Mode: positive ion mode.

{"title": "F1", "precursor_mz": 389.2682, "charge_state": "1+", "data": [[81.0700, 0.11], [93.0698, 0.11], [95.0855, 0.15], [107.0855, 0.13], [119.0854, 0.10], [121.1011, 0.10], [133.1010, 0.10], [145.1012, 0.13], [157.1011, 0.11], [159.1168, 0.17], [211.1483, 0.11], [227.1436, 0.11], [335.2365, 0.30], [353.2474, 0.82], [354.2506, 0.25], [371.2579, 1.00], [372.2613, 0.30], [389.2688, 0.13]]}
Ion formula C24H37O4+; adduct and structure open. Class: Steroids and steroid derivatives. (p = 1.00). Elutes at 3.6 min.
Peaks:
  81.0700: C6H9+
  93.0698: C7H9+
  95.0855: C7H11+
  107.0855: C8H11+
  119.0854: C9H11+
  145.1012: C11H13+
  157.1011: C12H13+
  159.1168: C12H15+
  211.1483: C16H19+
  227.1436: C16H19O+
  335.2365: C24H31O+ (3 H2O lost)
  353.2474: C24H33O2+ (2 H2O lost)
  371.2579: C24H35O3+ (H2O lost)
  389.2688: C24H37O4+ (precursor)
Possible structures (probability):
  0.04 3beta-Hydroxy-11-oxo-5beta-chol-8-en-24-oic Acid, CC(CCC(=O)O)C1CCC2C3=C(C(=O)CC21C)C1(C)CCC(O)CC1CC3 as [M+H]+
  0.04 3,12-Diketocholanic acid, CC(CCC(=O)O)C1CCC2C3CCC4CC(=O)CCC4(C)C3CC(=O)C12C as [M+H]+
  0.03 3beta,7alpha,12alpha-Trihydroxychol-5-en-24-oic Acid, CC(CCC(=O)O)C1CCC2C3C(O)C=C4CC(O)CCC4(C)C3CC(O)C12C as [M+H-H2O]+
  0.89 something else

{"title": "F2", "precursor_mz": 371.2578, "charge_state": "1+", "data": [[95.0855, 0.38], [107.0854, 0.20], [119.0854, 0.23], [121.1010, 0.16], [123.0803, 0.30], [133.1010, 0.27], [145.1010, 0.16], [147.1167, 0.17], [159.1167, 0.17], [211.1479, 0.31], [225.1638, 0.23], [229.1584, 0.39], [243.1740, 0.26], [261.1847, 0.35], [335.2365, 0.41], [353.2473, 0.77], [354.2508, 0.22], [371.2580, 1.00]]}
Ion formula C24H35O3+; adduct and structure open. Class: Steroids and steroid derivatives. (p = 1.00). Elutes at 3.5 min.
Peaks:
  95.0855: C7H11+
  107.0854: C8H11+
  119.0854: C9H11+
  123.0803: C8H11O+
  145.1010: C11H13+
  147.1167: C11H15+
  159.1167: C12H15+
  211.1479: C16H19+
  225.1638: C17H21+
  229.1584: C16H21O+
  243.1740: C17H23O+
  261.1847: C17H25O2+
  335.2365: C24H31O+ (2 H2O lost)
  353.2473: C24H33O2+ (H2O lost)
  371.2580: C24H35O3+ (precursor)

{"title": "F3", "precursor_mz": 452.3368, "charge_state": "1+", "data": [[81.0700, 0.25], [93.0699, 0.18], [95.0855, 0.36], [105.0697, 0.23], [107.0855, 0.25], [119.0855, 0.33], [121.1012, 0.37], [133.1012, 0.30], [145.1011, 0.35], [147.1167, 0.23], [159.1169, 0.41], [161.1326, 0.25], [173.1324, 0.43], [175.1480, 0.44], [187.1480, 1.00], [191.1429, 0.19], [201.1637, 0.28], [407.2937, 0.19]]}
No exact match. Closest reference: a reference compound, CCC1C(O)C2C(CC(O)C3(C)C(C(C)CC(C)C(=O)O)CCC23)C2(C)CCC(O)CC12 ([M+NH4]+ 468.3684), shifted by -16.0313 (-CH4). Formula C26H42O5, [M+NH4]+. Treat the relationship as a lead only. Elutes at 4.0 min.
Peaks:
  81.0700: C6H9+
  93.0699: C7H9+
  95.0855: C7H11+
  105.0697: C8H9+
  107.0855: C8H11+
  119.0855: C9H11+
  145.1011: C11H13+
  147.1167: C11H15+
  159.1169: C12H15+
  161.1326: C12H17+
  173.1324: C13H17+
  175.1480: C13H19+
  187.1480: C14H19+
  201.1637: C15H21+

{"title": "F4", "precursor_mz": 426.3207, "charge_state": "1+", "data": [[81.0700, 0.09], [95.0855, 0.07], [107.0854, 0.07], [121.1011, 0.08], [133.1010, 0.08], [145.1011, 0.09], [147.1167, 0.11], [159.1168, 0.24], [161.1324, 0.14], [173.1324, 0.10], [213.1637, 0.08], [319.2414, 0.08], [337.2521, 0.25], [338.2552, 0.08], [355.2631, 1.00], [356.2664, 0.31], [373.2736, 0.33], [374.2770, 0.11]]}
[M+NH4]+ of C24H40O5: cholic acid, CC(CCC(=O)O)C1CCC2C3C(O)CC4CC(O)CCC4(C)C3CC(O)C12C, or an isomer much like it. Class: Steroids and steroid derivatives. (p = 0.98). Elutes at 3.9 min.
Peaks:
  81.0700: C6H9+
  95.0855: C7H11+
  107.0854: C8H11+
  145.1011: C11H13+
  147.1167: C11H15+
  159.1168: C12H15+
  161.1324: C12H17+
  173.1324: C13H17+
  213.1637: C16H21+
  337.2521: C24H33O+ (H11NO4 lost)
  355.2631: C24H35O2+ (H9NO3 lost)
  373.2736: C24H37O3+ (2 H2O + NH3 lost)
Possible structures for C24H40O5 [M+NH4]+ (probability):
  0.45 cholic acid, CC(CCC(=O)O)C1CCC2C3C(O)CC4CC(O)CCC4(C)C3CC(O)C12C
  0.10 Muricholic acid, CC(CCC(=O)O)C1CCC2C3C(O)C(O)C4CC(O)CCC4(C)C3CCC12C
  0.07 CC(CCC(=O)O)C1C(O)CC2C3C(O)CC4CCCCC4(C)C3CC(O)C21C
  0.05 CC(CCC(=O)O)C1CC(O)C2C3CCC4CC(O)CCC4(C)C3C(O)CC12C
  0.04 1,3,12-Trihydroxycholan-24-oic acid, CC(CCC(=O)O)C1CCC2C3CCC4CC(O)CC(O)C4(C)C3CC(O)C12C
  0.29 something else

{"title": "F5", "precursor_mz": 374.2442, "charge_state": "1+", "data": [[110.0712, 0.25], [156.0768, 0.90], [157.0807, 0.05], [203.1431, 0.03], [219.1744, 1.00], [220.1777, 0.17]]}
Likely formula C21H31N3O3 ([M+H]+, ion C21H32N3O3+). Class: Carboxylic acids and derivatives. (p = 0.98). Elutes at 2.9 min.
Peaks:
  110.0712: C5H8N3+
  156.0768: C6H10N3O2+
  219.1744: C15H23O+
Possible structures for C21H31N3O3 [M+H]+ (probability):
  0.20 CC(C)(C)c1cc(CNC(Cc2cnc[nH]2)C(=O)O)cc(C(C)(C)C)c1O (in silico)
  0.80 something else

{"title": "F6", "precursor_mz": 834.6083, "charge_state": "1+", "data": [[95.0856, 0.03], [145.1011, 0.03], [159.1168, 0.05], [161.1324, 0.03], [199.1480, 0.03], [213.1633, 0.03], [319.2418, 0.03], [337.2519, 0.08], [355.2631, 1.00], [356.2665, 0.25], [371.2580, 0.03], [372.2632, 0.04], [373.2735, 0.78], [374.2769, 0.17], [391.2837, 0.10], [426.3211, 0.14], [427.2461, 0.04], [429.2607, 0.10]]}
Ion formula C48H84NO10+; adduct and structure open. Class: Steroids and steroid derivatives. (p = 0.97). Elutes at 4.1 min.
Peaks:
  159.1168: C12H15+
  337.2519: C24H33O+
  355.2631: C24H35O2+
  373.2735: C24H37O3+
  391.2837: C24H39O4+
  426.3211: C24H44NO5+
  427.2461: C26H35O5+
  429.2607: C26H37O5+

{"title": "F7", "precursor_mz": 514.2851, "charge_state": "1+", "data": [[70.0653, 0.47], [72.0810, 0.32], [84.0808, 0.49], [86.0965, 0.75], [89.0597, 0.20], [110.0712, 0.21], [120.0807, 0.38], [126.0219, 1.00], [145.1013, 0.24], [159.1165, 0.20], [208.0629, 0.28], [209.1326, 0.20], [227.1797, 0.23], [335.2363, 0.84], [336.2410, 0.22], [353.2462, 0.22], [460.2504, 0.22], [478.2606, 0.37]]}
Ion formula C26H44NO7S+; adduct and structure open. Class: Steroids and steroid derivatives. (p = 0.99). Elutes at 3.0 min.
Peaks:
  70.0653: C4H8N+
  72.0810: C4H10N+
  84.0808: C5H10N+
  86.0965: C5H12N+
  120.0807: C8H10N+
  126.0219: C2H8NO3S+
  145.1013: C11H13+
  159.1165: C12H15+
  208.0629: C7H14NO4S+
  209.1326: C16H17+
  227.1797: C17H23+
  335.2363: C24H31O+
  353.2462: C24H33O2+
  460.2504: C26H38NO4S+ (3 H2O lost)
  478.2606: C26H40NO5S+ (2 H2O lost)
Possible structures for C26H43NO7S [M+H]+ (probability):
  0.20 7-oxo-taurodeoxycholate, CC(CCC(=O)NCCS(=O)(=O)O)C1CCC2C3C(=O)CC4CC(O)CCC4(C)C3CC(O)C12C
  0.80 something else

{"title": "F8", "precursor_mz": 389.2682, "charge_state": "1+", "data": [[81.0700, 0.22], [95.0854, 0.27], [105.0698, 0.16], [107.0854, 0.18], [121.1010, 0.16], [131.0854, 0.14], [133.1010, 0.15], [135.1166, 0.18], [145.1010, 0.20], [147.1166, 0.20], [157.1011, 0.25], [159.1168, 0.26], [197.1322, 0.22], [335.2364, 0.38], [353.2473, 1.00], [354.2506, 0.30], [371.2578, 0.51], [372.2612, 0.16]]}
Ion formula C24H37O4+; adduct and structure open. Class: Steroids and steroid derivatives. (p = 1.00). Elutes at 4.2 min.
Peaks:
  81.0700: C6H9+
  95.0854: C7H11+
  105.0698: C8H9+
  107.0854: C8H11+
  131.0854: C10H11+
  135.1166: C10H15+
  145.1010: C11H13+
  147.1166: C11H15+
  157.1011: C12H13+
  159.1168: C12H15+
  197.1322: C15H17+
  335.2364: C24H31O+ (3 H2O lost)
  353.2473: C24H33O2+ (2 H2O lost)
  371.2578: C24H35O3+ (H2O lost)

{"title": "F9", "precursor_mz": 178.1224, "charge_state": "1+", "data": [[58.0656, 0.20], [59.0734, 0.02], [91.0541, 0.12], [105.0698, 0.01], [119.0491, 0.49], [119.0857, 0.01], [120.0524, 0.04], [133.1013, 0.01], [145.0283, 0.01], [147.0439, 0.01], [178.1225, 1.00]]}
Ion formula C11H16NO+; adduct and structure open. Class: Benzene and substituted derivatives. (p = 1.00). Elutes at 2.9 min.
Peaks:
  58.0656: C3H8N+
  91.0541: C7H7+ (C4H9NO lost)
  119.0491: C8H7O+ (C3H9N lost)
  178.1225: C11H16NO+ (precursor)
Possible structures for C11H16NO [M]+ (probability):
  0.34 (3-formylphenyl)methyl-trimethylazanium, C[N+](C)(C)Cc1cccc(C=O)c1
  0.27 (2-formylphenyl)methyl-trimethylazanium, C[N+](C)(C)Cc1ccccc1C=O
  0.16 trimethyl(phenacyl)azanium, C[N+](C)(C)CC(=O)c1ccccc1
  0.04 (4-formylphenyl)methyl-trimethylazanium, C[N+](C)(C)Cc1ccc(C=O)cc1
  0.19 something else

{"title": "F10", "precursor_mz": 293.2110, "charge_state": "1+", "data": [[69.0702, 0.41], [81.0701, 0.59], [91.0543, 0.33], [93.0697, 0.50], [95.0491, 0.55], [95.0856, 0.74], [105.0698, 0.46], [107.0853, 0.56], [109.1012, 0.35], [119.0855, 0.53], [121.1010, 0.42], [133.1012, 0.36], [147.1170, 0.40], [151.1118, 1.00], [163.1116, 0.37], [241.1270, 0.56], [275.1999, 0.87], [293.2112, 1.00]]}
Formula only (level 4): ion C18H29O3+; adduct uncertain. Elutes at 3.3 min.
Peaks:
  69.0702: C5H9+
  81.0701: C6H9+
  91.0543: C7H7+
  93.0697: C7H9+
  95.0491: C6H7O+
  95.0856: C7H11+
  105.0698: C8H9+
  107.0853: C8H11+
  109.1012: C8H13+
  119.0855: C9H11+
  147.1170: C11H15+
  151.1118: C10H15O+
  163.1116: C11H15O+
  275.1999: C18H27O2+ (H2O lost)
  293.2112: C18H29O3+ (precursor)

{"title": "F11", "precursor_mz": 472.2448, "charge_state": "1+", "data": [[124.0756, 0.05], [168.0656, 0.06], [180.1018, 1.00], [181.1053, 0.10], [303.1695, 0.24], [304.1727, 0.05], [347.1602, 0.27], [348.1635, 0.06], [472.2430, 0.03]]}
No confident match or formula. Elutes at 3.2 min.

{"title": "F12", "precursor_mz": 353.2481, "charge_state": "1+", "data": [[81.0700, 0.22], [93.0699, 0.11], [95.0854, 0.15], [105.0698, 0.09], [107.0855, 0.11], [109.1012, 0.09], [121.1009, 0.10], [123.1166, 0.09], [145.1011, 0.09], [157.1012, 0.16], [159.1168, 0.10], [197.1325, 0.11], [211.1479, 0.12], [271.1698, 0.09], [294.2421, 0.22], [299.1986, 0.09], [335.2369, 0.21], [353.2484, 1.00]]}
Ion formula C24H33O2+; adduct and structure open. Class: Steroids and steroid derivatives. Possibly formed in the source. (p = 0.99). Elutes at 3.6 min.
Peaks:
  81.0700: C6H9+
  93.0699: C7H9+
  95.0854: C7H11+
  105.0698: C8H9+
  107.0855: C8H11+
  109.1012: C8H13+
  123.1166: C9H15+
  145.1011: C11H13+
  157.1012: C12H13+
  159.1168: C12H15+
  197.1325: C15H17+
  211.1479: C16H19+
  271.1698: C18H23O2+ (C6H10 lost)
  299.1986: C20H27O2+ (C4H6 lost)
  335.2369: C24H31O+ (H2O lost)
  353.2484: C24H33O2+ (precursor)

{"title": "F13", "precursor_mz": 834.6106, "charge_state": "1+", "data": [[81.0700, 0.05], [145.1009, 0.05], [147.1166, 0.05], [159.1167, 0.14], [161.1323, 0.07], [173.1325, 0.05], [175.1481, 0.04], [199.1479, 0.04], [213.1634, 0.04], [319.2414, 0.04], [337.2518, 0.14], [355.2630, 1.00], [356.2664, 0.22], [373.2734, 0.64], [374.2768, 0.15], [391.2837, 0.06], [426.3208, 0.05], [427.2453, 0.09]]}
Ion formula C48H84NO10+; adduct and structure open. (p = 0.95). Elutes at 3.9 min.
Peaks:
  81.0700: C6H9+
  145.1009: C11H13+
  147.1166: C11H15+
  159.1167: C12H15+
  161.1323: C12H17+
  173.1325: C13H17+
  199.1479: C15H19+
  213.1634: C16H21+
  319.2414: C24H31+
  337.2518: C24H33O+
  355.2630: C24H35O2+
  373.2734: C24H37O3+
  391.2837: C24H39O4+
  426.3208: C24H44NO5+
  427.2453: C26H35O5+

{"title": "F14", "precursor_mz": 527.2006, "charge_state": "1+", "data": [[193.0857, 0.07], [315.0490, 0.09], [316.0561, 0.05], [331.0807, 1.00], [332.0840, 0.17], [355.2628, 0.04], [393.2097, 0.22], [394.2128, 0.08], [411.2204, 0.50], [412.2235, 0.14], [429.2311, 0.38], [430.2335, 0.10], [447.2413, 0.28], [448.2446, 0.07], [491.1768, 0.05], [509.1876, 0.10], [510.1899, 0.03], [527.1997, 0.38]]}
No annotation. Elutes at 3.7 min.

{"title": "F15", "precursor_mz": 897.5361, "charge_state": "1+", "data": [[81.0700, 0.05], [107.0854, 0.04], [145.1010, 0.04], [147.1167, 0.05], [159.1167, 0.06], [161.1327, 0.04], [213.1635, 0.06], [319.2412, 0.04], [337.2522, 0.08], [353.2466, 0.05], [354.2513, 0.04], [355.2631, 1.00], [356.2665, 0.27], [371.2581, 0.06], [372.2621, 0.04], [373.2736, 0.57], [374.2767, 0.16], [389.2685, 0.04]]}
Unassigned. Elutes at 3.7 min.

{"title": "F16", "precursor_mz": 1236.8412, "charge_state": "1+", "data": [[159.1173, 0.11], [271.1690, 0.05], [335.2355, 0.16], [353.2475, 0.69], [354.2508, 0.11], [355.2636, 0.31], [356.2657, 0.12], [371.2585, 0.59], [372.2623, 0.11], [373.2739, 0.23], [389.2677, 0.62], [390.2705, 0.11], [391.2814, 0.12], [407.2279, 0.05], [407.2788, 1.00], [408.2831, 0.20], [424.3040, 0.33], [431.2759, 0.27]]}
Unassigned. Elutes at 4.0 min.

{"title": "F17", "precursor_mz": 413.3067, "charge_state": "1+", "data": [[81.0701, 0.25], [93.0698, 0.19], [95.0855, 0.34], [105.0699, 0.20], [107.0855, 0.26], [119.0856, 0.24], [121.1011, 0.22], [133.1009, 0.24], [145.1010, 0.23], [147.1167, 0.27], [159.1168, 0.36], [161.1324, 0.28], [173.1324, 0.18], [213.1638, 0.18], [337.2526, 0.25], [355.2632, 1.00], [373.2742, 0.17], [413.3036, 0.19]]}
Ion formula C27H41O3+; adduct and structure open. Class: Steroids and steroid derivatives. (p = 0.99). Elutes at 3.9 min.
Peaks:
  81.0701: C6H9+
  93.0698: C7H9+
  95.0855: C7H11+
  105.0699: C8H9+
  107.0855: C8H11+
  119.0856: C9H11+
  145.1010: C11H13+
  147.1167: C11H15+
  159.1168: C12H15+
  161.1324: C12H17+
  173.1324: C13H17+
  213.1638: C16H21+
  337.2526: C24H33O+ (C3H8O2 lost)
  355.2632: C24H35O2+ (C3H6O lost)
  373.2742: C24H37O3+ (C3H4 lost)
  413.3036: C27H41O3+ (precursor)

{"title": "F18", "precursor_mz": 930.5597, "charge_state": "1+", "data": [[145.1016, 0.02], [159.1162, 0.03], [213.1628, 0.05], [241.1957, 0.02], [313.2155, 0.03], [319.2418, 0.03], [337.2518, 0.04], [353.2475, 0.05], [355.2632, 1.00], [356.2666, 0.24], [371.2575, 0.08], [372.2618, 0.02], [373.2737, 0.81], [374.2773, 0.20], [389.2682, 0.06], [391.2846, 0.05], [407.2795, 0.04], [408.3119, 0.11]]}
No annotation. Elutes at 3.7 min.

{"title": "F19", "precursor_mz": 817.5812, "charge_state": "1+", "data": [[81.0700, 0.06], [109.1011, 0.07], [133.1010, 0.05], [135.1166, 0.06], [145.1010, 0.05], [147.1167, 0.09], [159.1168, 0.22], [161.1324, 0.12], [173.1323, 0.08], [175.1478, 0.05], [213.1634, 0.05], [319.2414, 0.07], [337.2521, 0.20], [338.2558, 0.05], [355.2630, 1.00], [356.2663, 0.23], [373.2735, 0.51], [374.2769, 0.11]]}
Ion formula C48H81O10+; adduct and structure open. Class: Steroids and steroid derivatives. (p = 1.00). Elutes at 3.9 min.
Peaks:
  81.0700: C6H9+
  109.1011: C8H13+
  135.1166: C10H15+
  145.1010: C11H13+
  147.1167: C11H15+
  159.1168: C12H15+
  161.1324: C12H17+
  173.1323: C13H17+
  175.1478: C13H19+
  213.1634: C16H21+
  319.2414: C24H31+
  337.2521: C24H33O+
  355.2630: C24H35O2+
  373.2735: C24H37O3+
Possible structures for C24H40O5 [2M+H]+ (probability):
  0.30 Muricholic acid, CC(CCC(=O)O)C1CCC2C3C(O)C(O)C4CC(O)CCC4(C)C3CCC12C
  0.70 something else

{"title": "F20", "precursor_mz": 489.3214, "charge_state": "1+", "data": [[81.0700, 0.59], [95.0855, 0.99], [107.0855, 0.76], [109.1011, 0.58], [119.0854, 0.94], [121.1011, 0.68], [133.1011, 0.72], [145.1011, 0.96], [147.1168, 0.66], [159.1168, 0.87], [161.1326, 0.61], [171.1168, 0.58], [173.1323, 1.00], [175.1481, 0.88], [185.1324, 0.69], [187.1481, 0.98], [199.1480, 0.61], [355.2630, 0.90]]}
Likely formula C29H44O6 ([M+H]+, ion C29H45O6+). (p = 0.77). Elutes at 3.7 min.
Peaks:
  81.0700: C6H9+
  95.0855: C7H11+
  107.0855: C8H11+
  109.1011: C8H13+
  119.0854: C9H11+
  145.1011: C11H13+
  147.1168: C11H15+
  159.1168: C12H15+
  161.1326: C12H17+
  171.1168: C13H15+
  173.1323: C13H17+
  175.1481: C13H19+
  185.1324: C14H17+
  187.1481: C14H19+
  199.1480: C15H19+
  355.2630: C24H35O2+
Possible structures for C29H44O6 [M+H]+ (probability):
  0.16 CC1(C)CCC2(C(=O)O)CCC3=C(CCC4C3(C)CCC3C4(C)CC(O)C(O)C3(C)C(=O)O)C2C1
  0.84 something else

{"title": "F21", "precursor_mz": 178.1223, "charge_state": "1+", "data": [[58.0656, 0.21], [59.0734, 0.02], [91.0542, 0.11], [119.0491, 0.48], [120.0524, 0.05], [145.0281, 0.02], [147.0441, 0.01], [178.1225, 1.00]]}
Ion formula C11H16NO+; adduct and structure open. Class: Benzene and substituted derivatives. (p = 1.00). Elutes at 4.1 min.
Peaks:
  58.0656: C3H8N+
  91.0542: C7H7+ (C4H9NO lost)
  119.0491: C8H7O+ (C3H9N lost)
  178.1225: C11H16NO+ (precursor)
Possible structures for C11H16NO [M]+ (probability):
  0.34 (3-formylphenyl)methyl-trimethylazanium, C[N+](C)(C)Cc1cccc(C=O)c1
  0.27 (2-formylphenyl)methyl-trimethylazanium, C[N+](C)(C)Cc1ccccc1C=O
  0.16 trimethyl(phenacyl)azanium, C[N+](C)(C)CC(=O)c1ccccc1
  0.04 (4-formylphenyl)methyl-trimethylazanium, C[N+](C)(C)Cc1ccc(C=O)cc1
  0.19 something else

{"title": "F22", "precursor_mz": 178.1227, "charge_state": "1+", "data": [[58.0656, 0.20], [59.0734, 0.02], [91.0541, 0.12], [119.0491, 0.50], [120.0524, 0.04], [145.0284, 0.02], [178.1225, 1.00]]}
Ion formula C11H16NO+; adduct and structure open. Class: Benzene and substituted derivatives. (p = 1.00). Elutes at 3.8 min.
Peaks:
  58.0656: C3H8N+
  91.0541: C7H7+ (C4H9NO lost)
  119.0491: C8H7O+ (C3H9N lost)
  178.1225: C11H16NO+ (precursor)
Possible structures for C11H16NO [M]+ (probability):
  0.34 (3-formylphenyl)methyl-trimethylazanium, C[N+](C)(C)Cc1cccc(C=O)c1
  0.27 (2-formylphenyl)methyl-trimethylazanium, C[N+](C)(C)Cc1ccccc1C=O
  0.16 trimethyl(phenacyl)azanium, C[N+](C)(C)CC(=O)c1ccccc1
  0.04 (4-formylphenyl)methyl-trimethylazanium, C[N+](C)(C)Cc1ccc(C=O)cc1
  0.19 something else

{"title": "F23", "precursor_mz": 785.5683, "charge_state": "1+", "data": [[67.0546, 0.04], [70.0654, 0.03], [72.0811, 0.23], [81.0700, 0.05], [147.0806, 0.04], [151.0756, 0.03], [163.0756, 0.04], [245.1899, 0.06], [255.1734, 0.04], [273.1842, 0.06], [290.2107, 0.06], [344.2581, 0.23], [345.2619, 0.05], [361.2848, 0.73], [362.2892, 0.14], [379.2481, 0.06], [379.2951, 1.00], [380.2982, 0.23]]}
No confident match or formula. Elutes at 4.0 min.

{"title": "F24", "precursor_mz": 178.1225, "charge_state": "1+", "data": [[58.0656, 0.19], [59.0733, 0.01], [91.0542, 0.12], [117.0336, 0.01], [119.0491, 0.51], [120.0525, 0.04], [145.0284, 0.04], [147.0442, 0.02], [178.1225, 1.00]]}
Ion formula C11H16NO+; adduct and structure open. Class: Benzene and substituted derivatives. (p = 1.00). Elutes at 3.5 min.
Peaks:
  58.0656: C3H8N+
  91.0542: C7H7+ (C4H9NO lost)
  119.0491: C8H7O+ (C3H9N lost)
  178.1225: C11H16NO+ (precursor)
Possible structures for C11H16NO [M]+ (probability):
  0.34 (3-formylphenyl)methyl-trimethylazanium, C[N+](C)(C)Cc1cccc(C=O)c1
  0.27 (2-formylphenyl)methyl-trimethylazanium, C[N+](C)(C)Cc1ccccc1C=O
  0.16 trimethyl(phenacyl)azanium, C[N+](C)(C)CC(=O)c1ccccc1
  0.04 (4-formylphenyl)methyl-trimethylazanium, C[N+](C)(C)Cc1ccc(C=O)cc1
  0.19 something else

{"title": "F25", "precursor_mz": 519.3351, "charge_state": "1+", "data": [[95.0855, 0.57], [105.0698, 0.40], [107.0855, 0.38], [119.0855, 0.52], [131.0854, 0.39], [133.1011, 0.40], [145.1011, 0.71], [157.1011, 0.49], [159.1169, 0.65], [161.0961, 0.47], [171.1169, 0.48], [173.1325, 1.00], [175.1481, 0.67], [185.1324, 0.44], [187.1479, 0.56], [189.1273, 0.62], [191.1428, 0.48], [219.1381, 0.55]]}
Likely formula C30H46O7 ([M+H]+, ion C30H47O7+). (p = 0.91). Elutes at 3.5 min.
Peaks:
  95.0855: C7H11+
  105.0698: C8H9+
  107.0855: C8H11+
  119.0855: C9H11+
  131.0854: C10H11+
  145.1011: C11H13+
  157.1011: C12H13+
  159.1169: C12H15+
  161.0961: C11H13O+
  171.1169: C13H15+
  173.1325: C13H17+
  175.1481: C13H19+
  185.1324: C14H17+
  187.1479: C14H19+
  189.1273: C13H17O+
  191.1428: C13H19O+
  219.1381: C14H19O2+

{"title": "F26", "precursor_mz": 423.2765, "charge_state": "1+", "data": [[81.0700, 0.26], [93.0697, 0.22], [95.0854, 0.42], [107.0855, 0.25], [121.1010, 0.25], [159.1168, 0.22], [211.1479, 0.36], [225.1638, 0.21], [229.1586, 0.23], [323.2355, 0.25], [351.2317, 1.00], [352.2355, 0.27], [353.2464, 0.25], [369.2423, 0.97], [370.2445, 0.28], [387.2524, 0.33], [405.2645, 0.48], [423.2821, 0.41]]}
Likely formula C24H38O6 ([M+H]+, ion C24H39O6+). Class: Steroids and steroid derivatives. (p = 0.96). Elutes at 3.4 min.
Peaks:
  81.0700: C6H9+
  93.0697: C7H9+
  95.0854: C7H11+
  107.0855: C8H11+
  159.1168: C12H15+
  211.1479: C16H19+
  225.1638: C17H21+
  229.1586: C16H21O+
  323.2355: C23H31O+
  351.2317: C24H31O2+ (H8O4 lost)
  369.2423: C24H33O3+ (3 H2O lost)
  387.2524: C24H35O4+ (2 H2O lost)
  405.2645: C24H37O5+ (H2O lost)
Possible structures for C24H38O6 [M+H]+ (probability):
  0.23 CC(CCC(=O)O)C1CCC2C3C(O)CC4CC(O)CCC4(C)C3C(=O)C(O)C12C
  0.14 CC(CCC(=O)O)C1CCC2C3C(=O)C(O)C4CC(O)CCC4(C)C3CC(O)C12C
  0.04 CC(CCC(=O)O)C1CCC2C3C(O)CC4CC(O)CCC4(C)C3(O)CC(=O)C12C
  0.59 something else

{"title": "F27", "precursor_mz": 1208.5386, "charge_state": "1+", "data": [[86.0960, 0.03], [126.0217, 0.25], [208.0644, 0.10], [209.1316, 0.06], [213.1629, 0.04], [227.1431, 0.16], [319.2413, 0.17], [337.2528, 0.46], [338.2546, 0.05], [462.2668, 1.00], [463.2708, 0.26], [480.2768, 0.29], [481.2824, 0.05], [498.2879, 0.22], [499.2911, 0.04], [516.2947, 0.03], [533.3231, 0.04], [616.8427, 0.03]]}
Unassigned. Elutes at 3.1 min.

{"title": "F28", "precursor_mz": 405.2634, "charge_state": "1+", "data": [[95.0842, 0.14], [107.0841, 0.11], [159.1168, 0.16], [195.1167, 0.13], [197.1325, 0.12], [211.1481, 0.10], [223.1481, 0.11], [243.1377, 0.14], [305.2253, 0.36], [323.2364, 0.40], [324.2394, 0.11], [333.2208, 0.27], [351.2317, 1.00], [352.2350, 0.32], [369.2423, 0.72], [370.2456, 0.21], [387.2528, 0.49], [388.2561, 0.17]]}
Level 3: C24H36O5 | [M+H]+ | 3a-7,12-diketo-cholanic-acid or isomer | CC(CCC(=O)O)C1CCC2C3C(=O)CC4CC(O)CCC4(C)C3CC(=O)C12C. Class: Steroids and steroid derivatives. Elutes at 3.7 min.
Peaks:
  159.1168: C12H15+
  195.1167: C15H15+
  197.1325: C15H17+
  211.1481: C16H19+
  243.1377: C16H19O2+
  305.2253: C23H29+
  323.2364: C23H31O+ (CH6O4 lost)
  333.2208: C24H29O+ (H8O4 lost)
  351.2317: C24H31O2+ (3 H2O lost)
  369.2423: C24H33O3+ (2 H2O lost)
  387.2528: C24H35O4+ (H2O lost)

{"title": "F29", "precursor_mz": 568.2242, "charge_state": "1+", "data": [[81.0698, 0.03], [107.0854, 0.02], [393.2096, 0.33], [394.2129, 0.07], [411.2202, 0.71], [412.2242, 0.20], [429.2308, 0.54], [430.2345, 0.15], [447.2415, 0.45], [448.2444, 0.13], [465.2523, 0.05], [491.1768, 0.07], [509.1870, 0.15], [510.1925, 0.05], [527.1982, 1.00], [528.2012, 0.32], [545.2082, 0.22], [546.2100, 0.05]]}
No confident match or formula. Elutes at 3.7 min.

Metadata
Species: Mus musculus
Mass spectrometer: Q Exactive
Study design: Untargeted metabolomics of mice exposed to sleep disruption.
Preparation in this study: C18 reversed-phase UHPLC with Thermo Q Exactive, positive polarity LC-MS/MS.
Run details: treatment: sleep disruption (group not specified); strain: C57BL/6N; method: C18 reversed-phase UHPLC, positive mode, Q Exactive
Project: ONR MouseStudy
